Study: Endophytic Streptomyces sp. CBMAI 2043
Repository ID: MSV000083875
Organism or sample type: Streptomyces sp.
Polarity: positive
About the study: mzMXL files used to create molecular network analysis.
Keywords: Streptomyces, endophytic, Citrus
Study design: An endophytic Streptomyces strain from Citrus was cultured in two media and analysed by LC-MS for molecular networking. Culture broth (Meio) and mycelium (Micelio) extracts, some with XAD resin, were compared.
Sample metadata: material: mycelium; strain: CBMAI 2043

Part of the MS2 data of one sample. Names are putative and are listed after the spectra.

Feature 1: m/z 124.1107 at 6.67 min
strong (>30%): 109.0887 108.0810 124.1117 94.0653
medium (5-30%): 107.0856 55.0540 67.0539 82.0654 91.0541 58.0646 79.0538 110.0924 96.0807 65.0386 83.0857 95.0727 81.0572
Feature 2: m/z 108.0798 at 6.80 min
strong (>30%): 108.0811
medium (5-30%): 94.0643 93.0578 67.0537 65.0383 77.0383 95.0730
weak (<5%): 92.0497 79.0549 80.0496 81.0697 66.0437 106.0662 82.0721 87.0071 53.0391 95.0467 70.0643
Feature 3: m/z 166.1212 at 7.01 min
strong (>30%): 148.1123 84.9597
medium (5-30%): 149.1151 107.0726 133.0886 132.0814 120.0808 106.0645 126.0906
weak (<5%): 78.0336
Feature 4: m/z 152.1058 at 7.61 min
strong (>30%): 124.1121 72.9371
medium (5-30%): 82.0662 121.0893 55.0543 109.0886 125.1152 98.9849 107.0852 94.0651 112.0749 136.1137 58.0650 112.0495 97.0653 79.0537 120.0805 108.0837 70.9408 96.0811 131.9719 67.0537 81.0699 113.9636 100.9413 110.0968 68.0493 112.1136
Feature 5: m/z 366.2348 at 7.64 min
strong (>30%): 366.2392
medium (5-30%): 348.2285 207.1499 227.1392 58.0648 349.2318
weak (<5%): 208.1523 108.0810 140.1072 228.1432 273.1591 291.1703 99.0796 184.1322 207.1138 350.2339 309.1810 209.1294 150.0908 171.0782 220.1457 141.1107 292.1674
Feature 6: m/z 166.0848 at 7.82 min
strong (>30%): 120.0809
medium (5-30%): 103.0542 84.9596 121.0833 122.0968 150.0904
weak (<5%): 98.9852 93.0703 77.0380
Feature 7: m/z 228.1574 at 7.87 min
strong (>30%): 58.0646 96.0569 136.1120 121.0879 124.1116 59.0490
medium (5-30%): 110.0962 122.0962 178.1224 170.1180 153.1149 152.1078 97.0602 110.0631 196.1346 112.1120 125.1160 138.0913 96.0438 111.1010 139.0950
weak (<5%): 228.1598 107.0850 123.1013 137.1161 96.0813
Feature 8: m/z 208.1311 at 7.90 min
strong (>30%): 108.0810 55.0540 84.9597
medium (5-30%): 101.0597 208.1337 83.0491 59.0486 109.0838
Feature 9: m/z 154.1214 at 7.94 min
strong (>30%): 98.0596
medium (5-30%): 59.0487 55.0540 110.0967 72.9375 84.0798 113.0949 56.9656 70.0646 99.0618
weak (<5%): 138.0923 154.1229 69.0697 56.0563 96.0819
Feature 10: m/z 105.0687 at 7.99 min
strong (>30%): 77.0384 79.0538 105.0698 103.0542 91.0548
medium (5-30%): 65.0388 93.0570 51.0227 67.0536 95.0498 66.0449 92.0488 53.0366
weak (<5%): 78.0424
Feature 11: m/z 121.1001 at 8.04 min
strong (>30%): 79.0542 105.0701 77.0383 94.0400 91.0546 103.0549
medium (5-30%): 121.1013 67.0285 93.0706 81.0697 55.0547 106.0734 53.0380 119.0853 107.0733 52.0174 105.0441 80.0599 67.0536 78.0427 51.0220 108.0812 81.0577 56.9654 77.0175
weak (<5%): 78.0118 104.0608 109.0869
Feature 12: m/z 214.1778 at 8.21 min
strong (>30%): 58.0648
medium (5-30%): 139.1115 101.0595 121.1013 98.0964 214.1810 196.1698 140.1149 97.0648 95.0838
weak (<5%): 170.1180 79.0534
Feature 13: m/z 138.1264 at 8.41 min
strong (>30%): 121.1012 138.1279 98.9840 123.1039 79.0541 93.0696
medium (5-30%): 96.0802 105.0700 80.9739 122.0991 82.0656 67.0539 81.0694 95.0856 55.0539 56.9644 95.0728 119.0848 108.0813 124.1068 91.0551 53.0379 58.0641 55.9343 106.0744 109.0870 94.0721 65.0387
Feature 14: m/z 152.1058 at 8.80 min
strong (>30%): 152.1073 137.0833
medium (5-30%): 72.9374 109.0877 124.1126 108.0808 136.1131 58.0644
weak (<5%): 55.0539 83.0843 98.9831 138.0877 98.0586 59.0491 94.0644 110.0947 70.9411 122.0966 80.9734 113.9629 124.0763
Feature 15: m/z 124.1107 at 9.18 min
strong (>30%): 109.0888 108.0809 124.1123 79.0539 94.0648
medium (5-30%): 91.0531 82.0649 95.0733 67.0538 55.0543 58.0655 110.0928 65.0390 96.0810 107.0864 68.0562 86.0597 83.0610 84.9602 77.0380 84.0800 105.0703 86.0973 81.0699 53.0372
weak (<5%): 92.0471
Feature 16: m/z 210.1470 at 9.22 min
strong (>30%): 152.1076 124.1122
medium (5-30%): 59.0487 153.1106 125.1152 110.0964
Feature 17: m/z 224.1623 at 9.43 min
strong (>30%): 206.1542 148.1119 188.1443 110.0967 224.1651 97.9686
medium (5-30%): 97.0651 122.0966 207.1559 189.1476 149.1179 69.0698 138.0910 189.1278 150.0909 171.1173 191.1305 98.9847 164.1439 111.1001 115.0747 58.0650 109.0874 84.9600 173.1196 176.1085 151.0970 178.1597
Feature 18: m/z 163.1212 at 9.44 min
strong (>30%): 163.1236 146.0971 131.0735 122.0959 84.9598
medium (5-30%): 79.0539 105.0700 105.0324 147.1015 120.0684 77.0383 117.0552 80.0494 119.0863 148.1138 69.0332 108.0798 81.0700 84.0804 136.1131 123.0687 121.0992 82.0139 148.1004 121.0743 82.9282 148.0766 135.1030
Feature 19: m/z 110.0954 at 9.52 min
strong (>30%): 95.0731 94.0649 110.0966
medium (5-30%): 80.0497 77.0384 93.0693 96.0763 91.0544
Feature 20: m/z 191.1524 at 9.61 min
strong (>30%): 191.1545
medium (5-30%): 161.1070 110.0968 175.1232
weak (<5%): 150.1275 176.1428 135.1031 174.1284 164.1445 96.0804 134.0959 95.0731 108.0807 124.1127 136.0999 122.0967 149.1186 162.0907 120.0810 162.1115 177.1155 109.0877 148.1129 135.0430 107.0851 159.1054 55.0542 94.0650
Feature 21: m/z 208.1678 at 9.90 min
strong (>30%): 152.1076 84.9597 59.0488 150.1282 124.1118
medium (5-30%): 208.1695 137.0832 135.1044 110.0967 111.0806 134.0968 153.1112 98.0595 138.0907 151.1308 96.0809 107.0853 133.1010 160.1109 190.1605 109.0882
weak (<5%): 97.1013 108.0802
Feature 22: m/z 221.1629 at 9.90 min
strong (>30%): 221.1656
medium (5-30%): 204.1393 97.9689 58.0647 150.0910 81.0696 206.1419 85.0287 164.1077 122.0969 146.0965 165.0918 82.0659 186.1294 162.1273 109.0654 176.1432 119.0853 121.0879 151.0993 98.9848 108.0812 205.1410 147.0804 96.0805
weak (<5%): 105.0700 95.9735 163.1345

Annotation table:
1 (124.1107): Ion formula C8H14N+; adduct and structure open.
Peak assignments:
- m/z 55.0540 C4H7+ loss of C4H7N
- m/z 58.0646 C3H8N+ loss of C5H6
- m/z 65.0386 C5H5+ loss of C3H9N
- m/z 67.0539 C5H7+ loss of C3H7N
- m/z 79.0538 C6H7+ loss of C2H7N
- m/z 82.0654 C5H8N+ loss of C3H6
- m/z 83.0857 C6H11+ loss of C2H3N
- m/z 94.0653 C6H8N+ loss of C2H6
- m/z 96.0807 C6H10N+ loss of C2H4
- m/z 107.0856 C8H11+ loss of NH3
- m/z 108.0810 C7H10N+ loss of CH4
- m/z 124.1117 C8H14N+ precursor
2 (108.0798): Ion formula C7H10N+; adduct and structure open. Estimated probability 0.99.
Peak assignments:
- m/z 53.0391 C4H5+ loss of C3H5N
- m/z 65.0383 C5H5+ loss of C2H5N
- m/z 67.0537 C5H7+ loss of C2H3N
- m/z 70.0643 C4H8N+ loss of C3H2
- m/z 77.0383 C6H5+ loss of CH5N
- m/z 79.0549 C6H7+ loss of CH3N
- m/z 80.0496 C5H6N+ loss of C2H4
- m/z 81.0697 C6H9+ loss of HCN
- m/z 92.0497 C6H6N+ loss of CH4
- m/z 93.0578 C6H7N+•
- m/z 94.0643 C6H8N+ loss of CH2
- m/z 108.0811 C7H10N+ precursor
3 (166.1212): Ion formula C10H16NO+; adduct and structure open. Class: Benzene and substituted derivatives.
Peak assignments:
- m/z 78.0336 C5H4N+ loss of C5H12O
- m/z 106.0645 C7H8N+ loss of C3H8O
- m/z 107.0726 C7H9N+•
- m/z 120.0808 C8H10N+ loss of C2H6O
- m/z 126.0906 C7H12NO+ loss of C3H4
- m/z 132.0814 C9H10N+ loss of CH6O
- m/z 148.1123 C10H14N+ loss of H2O
4 (152.1058): Ion formula C9H14NO+; adduct and structure open. Estimated probability 1.00.
Peak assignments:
- m/z 55.0543 C4H7+ loss of C5H7NO
- m/z 58.0650 C3H8N+ loss of C6H6O
- m/z 67.0537 C5H7+ loss of C4H7NO
- m/z 68.0493 C4H6N+ loss of C5H8O
- m/z 79.0537 C6H7+ loss of C3H7NO
- m/z 81.0699 C6H9+ loss of C3H5NO
- m/z 94.0651 C6H8N+ loss of C3H6O
- m/z 96.0811 C6H10N+ loss of C3H4O
- m/z 97.0653 C6H9O+ loss of C3H5N
- m/z 107.0852 C8H11+ loss of CH3NO
- m/z 110.0968 C7H12N+ loss of C2H2O
- m/z 112.0749 C6H10NO+ loss of C3H4
- m/z 120.0805 C8H10N+ loss of CH4O
- m/z 121.0893 C8H11N+•
- m/z 124.1121 C8H14N+ loss of CO
5 (366.2348): C19H32N3O4+; most likely C19H31N3O4 as [M+H]+. No structure assigned.
Peak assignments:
- m/z 58.0648 C3H8N+
- m/z 99.0796 C6H11O+
- m/z 108.0810 C7H10N+
- m/z 140.1072 C8H14NO+
- m/z 150.0908 C9H12NO+
- m/z 207.1138 C11H15N2O2+
- m/z 207.1499 C12H19N2O+
- m/z 209.1294 C11H17N2O2+
- m/z 227.1392 C11H19N2O3+
- m/z 273.1591 C16H21N2O2+ loss of C3H11NO2
- m/z 291.1703 C16H23N2O3+ loss of C3H9NO
- m/z 309.1810 C16H25N2O4+ loss of C3H7N
- m/z 348.2285 C19H30N3O3+ loss of H2O
- m/z 366.2392 C19H32N3O4+ precursor
6 (166.0848): Level 3: C9H11NO2 | [M+H]+ | Phenylalanine or isomer | NC(Cc1ccccc1)C(=O)O.
Peak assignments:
- m/z 77.0380 C6H5+ loss of C3H7NO2
- m/z 93.0703 C7H9+ loss of C2H3NO2
- m/z 103.0542 C8H7+ loss of CH5NO2
- m/z 120.0809 C8H10N+ loss of CH2O2
7 (228.1574): Ion formula C12H22NO3+; adduct and structure open. Estimated probability 0.99.
Peak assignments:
- m/z 58.0646 C3H8N+
- m/z 59.0490 C3H7O+
- m/z 96.0438 C5H6NO+
- m/z 96.0813 C6H10N+
- m/z 107.0850 C8H11+
- m/z 110.0962 C7H12N+
- m/z 112.1120 C7H14N+
- m/z 121.0879 C8H11N+•
- m/z 122.0962 C8H12N+
- m/z 124.1116 C8H14N+
- m/z 136.1120 C9H14N+ loss of C3H8O3
- m/z 138.0913 C8H12NO+ loss of C4H10O2
- m/z 152.1078 C9H14NO+ loss of C3H8O2
- m/z 170.1180 C9H16NO2+ loss of C3H6O
- m/z 178.1224 C11H16NO+ loss of CH6O2
- m/z 228.1598 C12H22NO3+ precursor
8 (208.1311): Ion formula C12H18NO2+; adduct and structure open. Estimated probability 0.99.
Peak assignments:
- m/z 55.0540 C4H7+
- m/z 59.0486 C3H7O+
- m/z 83.0491 C5H7O+
- m/z 101.0597 C5H9O2+
- m/z 108.0810 C7H10N+
- m/z 208.1337 C12H18NO2+ precursor
9 (154.1214): C9H16NO+; most likely C9H15NO as [M+H]+. No structure assigned. Estimated probability 0.91.
Peak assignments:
- m/z 55.0540 C4H7+ loss of C5H9NO
- m/z 59.0487 C3H7O+ loss of C6H9N
- m/z 69.0697 C5H9+ loss of C4H7NO
- m/z 70.0646 C4H8N+ loss of C5H8O
- m/z 98.0596 C5H8NO+ loss of C4H8
- m/z 110.0967 C7H12N+ loss of C2H4O
- m/z 138.0923 C8H12NO+ loss of CH4
- m/z 154.1229 C9H16NO+ precursor
10 (105.0687): Ion formula C8H9+; adduct and structure open. May be an in-source fragment. Possibly an in-source product of 11.
Peak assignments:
- m/z 51.0227 C4H3+ loss of C4H6
- m/z 65.0388 C5H5+ loss of C3H4
- m/z 67.0536 C5H7+ loss of C3H2
- m/z 77.0384 C6H5+ loss of C2H4
- m/z 79.0538 C6H7+ loss of C2H2
- m/z 91.0548 C7H7+ loss of CH2
- m/z 105.0698 C8H9+ precursor
11 (121.1001): Ion formula C9H13+; adduct and structure open. Estimated probability 1.00.
Peak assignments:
- m/z 51.0220 C4H3+ loss of C5H10
- m/z 53.0380 C4H5+ loss of C5H8
- m/z 55.0547 C4H7+ loss of C5H6
- m/z 67.0536 C5H7+ loss of C4H6
- m/z 77.0383 C6H5+ loss of C3H8
- m/z 79.0542 C6H7+ loss of C3H6
- m/z 81.0697 C6H9+ loss of C3H4
- m/z 91.0546 C7H7+ loss of C2H6
- m/z 93.0706 C7H9+ loss of C2H4
- m/z 105.0701 C8H9+ loss of CH4
- m/z 121.1013 C9H13+ precursor
12 (214.1778): Ion formula C12H24NO2+; adduct and structure open. Estimated probability 0.96.
Peak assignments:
- m/z 58.0648 C3H8N+
- m/z 79.0534 C6H7+
- m/z 97.0648 C6H9O+
- m/z 98.0964 C6H12N+
- m/z 101.0595 C5H9O2+
- m/z 121.1013 C9H13+ loss of C3H11NO2
- m/z 139.1115 C9H15O+ loss of C3H9NO
- m/z 170.1180 C9H16NO2+ loss of C3H8
- m/z 196.1698 C12H22NO+ loss of H2O
- m/z 214.1810 C12H24NO2+ precursor
13 (138.1264): Ion formula C9H16N+; adduct and structure open. Estimated probability 0.98.
Peak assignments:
- m/z 53.0379 C4H5+ loss of C5H11N
- m/z 55.0539 C4H7+ loss of C5H9N
- m/z 65.0387 C5H5+ loss of C4H11N
- m/z 67.0539 C5H7+ loss of C4H9N
- m/z 79.0541 C6H7+ loss of C3H9N
- m/z 81.0694 C6H9+ loss of C3H7N
- m/z 82.0656 C5H8N+ loss of C4H8
- m/z 93.0696 C7H9+ loss of C2H7N
- m/z 95.0856 C7H11+ loss of C2H5N
- m/z 96.0802 C6H10N+ loss of C3H6
- m/z 108.0813 C7H10N+ loss of C2H6
- m/z 121.1012 C9H13+ loss of NH3
- m/z 138.1279 C9H16N+ precursor
14 (152.1058): C9H14NO+; most likely C9H13NO as [M+H]+. No structure assigned. Estimated probability 0.90.
Peak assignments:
- m/z 55.0539 C4H7+ loss of C5H7NO
- m/z 58.0644 C3H8N+ loss of C6H6O
- m/z 59.0491 C3H7O+ loss of C6H7N
- m/z 94.0644 C6H8N+ loss of C3H6O
- m/z 108.0808 C7H10N+ loss of C2H4O
- m/z 122.0966 C8H12N+ loss of CH2O
- m/z 124.0763 C7H10NO+ loss of C2H4
- m/z 124.1126 C8H14N+ loss of CO
- m/z 137.0833 C8H11NO+•
- m/z 152.1073 C9H14NO+ precursor
15 (124.1107): Ion formula C8H14N+; adduct and structure open. May be an in-source fragment of 16.
Peak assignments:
- m/z 55.0543 C4H7+ loss of C4H7N
- m/z 58.0655 C3H8N+ loss of C5H6
- m/z 65.0390 C5H5+ loss of C3H9N
- m/z 67.0538 C5H7+ loss of C3H7N
- m/z 79.0539 C6H7+ loss of C2H7N
- m/z 81.0699 C6H9+ loss of C2H5N
- m/z 82.0649 C5H8N+ loss of C3H6
- m/z 84.0800 C5H10N+ loss of C3H4
- m/z 86.0973 C5H12N+ loss of C3H2
- m/z 94.0648 C6H8N+ loss of C2H6
- m/z 96.0810 C6H10N+ loss of C2H4
- m/z 107.0864 C8H11+ loss of NH3
- m/z 108.0809 C7H10N+ loss of CH4
- m/z 124.1123 C8H14N+ precursor
16 (210.1470): Ion formula C12H20NO2+; adduct and structure open. Estimated probability 0.99.
Peak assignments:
- m/z 59.0487 C3H7O+
- m/z 110.0964 C7H12N+
- m/z 124.1122 C8H14N+ loss of C4H6O2
- m/z 152.1076 C9H14NO+ loss of C3H6O
17 (224.1623): C13H22NO2+; most likely C13H21NO2 as [M+H]+. No structure assigned. Estimated probability 0.99.
Peak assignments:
- m/z 58.0650 C3H8N+
- m/z 69.0698 C5H9+
- m/z 97.0651 C6H9O+
- m/z 110.0967 C7H12N+
- m/z 115.0747 C6H11O2+
- m/z 122.0966 C8H12N+
- m/z 138.0910 C8H12NO+ loss of C5H10O
- m/z 148.1119 C10H14N+ loss of C3H8O2
- m/z 150.0909 C9H12NO+ loss of C4H10O
- m/z 164.1439 C11H18N+ loss of C2H4O2
- m/z 171.1173 C13H15+ loss of 2 H2O + NH3
- m/z 178.1597 C12H20N+ loss of CH2O2
- m/z 188.1443 C13H18N+ loss of 2 H2O
- m/z 189.1278 C13H17O+ loss of H2O + NH3
- m/z 206.1542 C13H20NO+ loss of H2O
- m/z 224.1651 C13H22NO2+ precursor
18 (163.1212): Ion formula C10H15N2+; adduct and structure open.
Peak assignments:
- m/z 77.0383 C6H5+ loss of C4H10N2
- m/z 79.0539 C6H7+ loss of C4H8N2
- m/z 80.0494 C5H6N+ loss of C5H9N
- m/z 81.0700 C6H9+ loss of C4H6N2
- m/z 84.0804 C5H10N+ loss of C5H5N
- m/z 105.0700 C8H9+ loss of C2H6N2
- m/z 119.0863 C9H11+ loss of CH4N2
- m/z 120.0684 C7H8N2+•
- m/z 122.0959 C8H12N+ loss of C2H3N
- m/z 131.0735 C9H9N+•
- m/z 136.1131 C9H14N+ loss of HCN
- m/z 146.0971 C10H12N+ loss of NH3
- m/z 163.1236 C10H15N2+ precursor
19 (110.0954): Ion formula C7H12N+; adduct and structure open.
Peak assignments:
- m/z 80.0497 C5H6N+ loss of C2H6
- m/z 93.0693 C7H9+ loss of NH3
- m/z 94.0649 C6H8N+ loss of CH4
- m/z 110.0966 C7H12N+ precursor
20 (191.1524): C12H19N2+; most likely C12H18N2 as [M+H]+. No structure assigned.
Peak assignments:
- m/z 55.0542 C4H7+
- m/z 94.0650 C6H8N+ loss of C6H11N
- m/z 96.0804 C6H10N+ loss of C6H9N
- m/z 107.0851 C8H11+ loss of C4H8N2
- m/z 108.0807 C7H10N+ loss of C5H9N
- m/z 110.0968 C7H12N+ loss of C5H7N
- m/z 120.0810 C8H10N+ loss of C4H9N
- m/z 122.0967 C8H12N+ loss of C4H7N
- m/z 124.1127 C8H14N+ loss of C4H5N
- m/z 134.0959 C9H12N+ loss of C3H7N
- m/z 136.0999 C8H12N2+•
- m/z 148.1129 C10H14N+ loss of C2H5N
- m/z 150.1275 C10H16N+ loss of C2H3N
- m/z 161.1070 C10H13N2+ loss of C2H6
- m/z 174.1284 C12H16N+ loss of NH3
- m/z 175.1232 C11H15N2+ loss of CH4
- m/z 191.1545 C12H19N2+ precursor
21 (208.1678): C13H22NO+; most likely C13H21NO as [M+H]+. No structure assigned.
Peak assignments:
- m/z 59.0488 C3H7O+
- m/z 96.0809 C6H10N+
- m/z 97.1013 C7H13+
- m/z 98.0595 C5H8NO+
- m/z 107.0853 C8H11+
- m/z 108.0802 C7H10N+
- m/z 110.0967 C7H12N+ loss of C6H10O
- m/z 111.0806 C7H11O+ loss of C6H11N
- m/z 124.1118 C8H14N+ loss of C5H8O
- m/z 133.1010 C10H13+ loss of C3H9NO
- m/z 134.0968 C9H12N+ loss of C4H10O
- m/z 135.1044 C9H13N+•
- m/z 137.0832 C8H11NO+•
- m/z 138.0907 C8H12NO+ loss of C5H10
- m/z 150.1282 C10H16N+ loss of C3H6O
- m/z 152.1076 C9H14NO+ loss of C4H8
- m/z 208.1695 C13H22NO+ precursor
22 (221.1629): C13H21N2O+; most likely C13H20N2O as [M+H]+. No structure assigned. Estimated probability 0.91.
Peak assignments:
- m/z 58.0647 C3H8N+
- m/z 81.0696 C6H9+
- m/z 82.0659 C5H8N+
- m/z 96.0805 C6H10N+
- m/z 105.0700 C8H9+
- m/z 108.0812 C7H10N+
- m/z 109.0654 C7H9O+
- m/z 119.0853 C9H11+
- m/z 121.0879 C8H11N+•
- m/z 122.0969 C8H12N+ loss of C5H9NO
- m/z 146.0965 C10H12N+ loss of C3H9NO
- m/z 147.0804 C10H11O+ loss of C3H10N2
- m/z 150.0910 C9H12NO+ loss of C4H9N
- m/z 151.0993 C9H13NO+•
- m/z 162.1273 C11H16N+ loss of C2H5NO
- m/z 164.1077 C10H14NO+ loss of C3H7N
- m/z 176.1432 C12H18N+ loss of CH3NO
- m/z 204.1393 C13H18NO+ loss of NH3
- m/z 206.1419 C12H18N2O+•
- m/z 221.1656 C13H21N2O+ precursor
